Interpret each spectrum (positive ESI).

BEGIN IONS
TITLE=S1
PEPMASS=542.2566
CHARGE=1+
70.065 100 C4H8N+
244.129 48 C10H18N3O4+
86.060 38 C4H8NO+
147.077 19 C5H11N2O3+
414.199 19 C17H28N5O7+
171.077 17
127.087 14 C6H11N2O+
143.082 13 C6H11N2O2+
130.050 11 C5H8NO3+
301.152 11
155.082 7 C7H11N2O2+
68.050 7 C4H6N+
84.081 7 C5H10N+
101.071 5 C4H9N2O+
END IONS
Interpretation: C22H36N7O9+; most likely C22H35N7O9 as [M+H]+. No structure assigned. Class: Polypeptides. tR 686 s. CE 50.

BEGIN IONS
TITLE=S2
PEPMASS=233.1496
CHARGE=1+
74.060 100 C3H8NO+
86.096 60 C5H12N+
56.050 26 C3H6N+
70.065 13 C4H8N+
END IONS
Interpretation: C10H21N2O4+; most likely C10H20N2O4 as [M+H]+. No structure assigned. Class: Carboxylic acids and derivatives. tR 686 s. CE 50.
Ranked candidates for C10H20N2O4 [M+H]+: 0.11 Threonylleucine, CC(C)CC(NC(=O)C(N)C(C)O)C(=O)O | 0.05 Thr-Ile, CCC(C)C(NC(=O)C(N)C(C)O)C(=O)O | 0.84 other

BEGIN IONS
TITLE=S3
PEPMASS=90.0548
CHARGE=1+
44.049 100 C2H6N+ (CH2O2 lost)
90.055 6 precursor
72.081 1
END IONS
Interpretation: C3H8NO2+; most likely C3H7NO2 as [M+H]+. No structure assigned. Class: Carboxylic acids and derivatives. tR 686 s. CE 50.
Ranked candidates for C3H7NO2 [M+H]+: 0.26 Alanine, CC(N)C(=O)O | 0.13 Sarcosine, CNCC(=O)O | 0.61 other

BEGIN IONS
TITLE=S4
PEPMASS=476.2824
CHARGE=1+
86.096 100 C5H12N+
173.129 76 C8H17N2O2+
70.065 63 C4H8N+
476.284 58 precursor
175.119 38 C6H15N4O2+
74.060 31 C3H8NO+
60.044 26 C2H6NO+
259.140 25 C10H19N4O4+
158.092 21 C6H12N3O2+
116.071 16 C5H10NO2+
128.107 15 C7H14NO+
87.055 12 C3H7N2O+
201.124 11 C9H17N2O3+
60.056 10
END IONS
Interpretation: C19H38N7O7+; most likely C19H37N7O7 as [M+H]+. No structure assigned. Class: Polypeptides. tR 686 s. CE 50.
Ranked candidates for C19H37N7O7 [M+H]+: 0.19 CCC(C)C(NC(=O)C(N)CO)C(=O)NC(C(=O)NC(CCCNC(=N)N)C(=O)O)C(C)O (in silico) | 0.81 other

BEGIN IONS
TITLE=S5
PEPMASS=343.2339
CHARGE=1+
84.081 100 C5H10N+
129.102 89 C6H13N2O+
70.065 25 C4H8N+
116.070 18 C5H10NO2+
72.081 13 C4H10N+
183.150 6 C10H19N2O+
70.061 4
228.171 3
138.128 3
236.827 3
100.097 3
110.072 3
END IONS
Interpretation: C16H31N4O4+; most likely C16H30N4O4 as [M+H]+. No structure assigned. Class: Carboxylic acids and derivatives. tR 686 s. CE 50.

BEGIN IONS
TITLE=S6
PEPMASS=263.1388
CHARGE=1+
70.065 100 C4H8N+
86.096 11 C5H12N+
84.081 4
87.100 4
120.081 2
85.084 2
102.128 2
263.142 2
END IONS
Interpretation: Composition C14H19N2O3+; not identified further. tR 686 s. CE 50.

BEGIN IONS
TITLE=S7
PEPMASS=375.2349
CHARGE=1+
84.081 100 C5H10N+
129.102 78 C6H13N2O+
70.065 39 C4H8N+
86.096 17 C5H12N+
130.086 12 C6H12NO2+
147.113 11 C6H15N2O2+
72.081 10 C4H10N+
56.050 10 C3H6N+
375.233 8 precursor
69.070 8 C5H9+
116.071 8 C5H10NO2+
104.053 7
61.011 7
173.129 7 C8H17N2O2+
END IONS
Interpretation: C15H31N6O5+; most likely C15H30N6O5 as [M+H]+. No structure assigned. tR 686 s. CE 50.

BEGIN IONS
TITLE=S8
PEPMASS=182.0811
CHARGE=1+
136.076 100 C8H10NO+ tyrosine immonium
91.055 82 C7H7+ benzyl/tropylium
123.044 79 C7H7O2+ (C2H5NO lost)
119.049 55 C8H7O+ (CH5NO2 lost)
95.049 33 C6H7O+ (C3H5NO2 lost)
81.037 16
END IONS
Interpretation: [M+H]+ of Tyrosine (C9H11NO3); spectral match. NC(Cc1ccc(O)cc1)C(=O)O. (Carboxylic acids and derivatives). tR 687 s. CE 50.

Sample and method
Source: Escherichia coli
MS platform: Thermo Orbitrap Exploris 240
Time: 2 h
Dose: 4x MIC
Material: culture supernatant
Strain: clinical isolate
Project: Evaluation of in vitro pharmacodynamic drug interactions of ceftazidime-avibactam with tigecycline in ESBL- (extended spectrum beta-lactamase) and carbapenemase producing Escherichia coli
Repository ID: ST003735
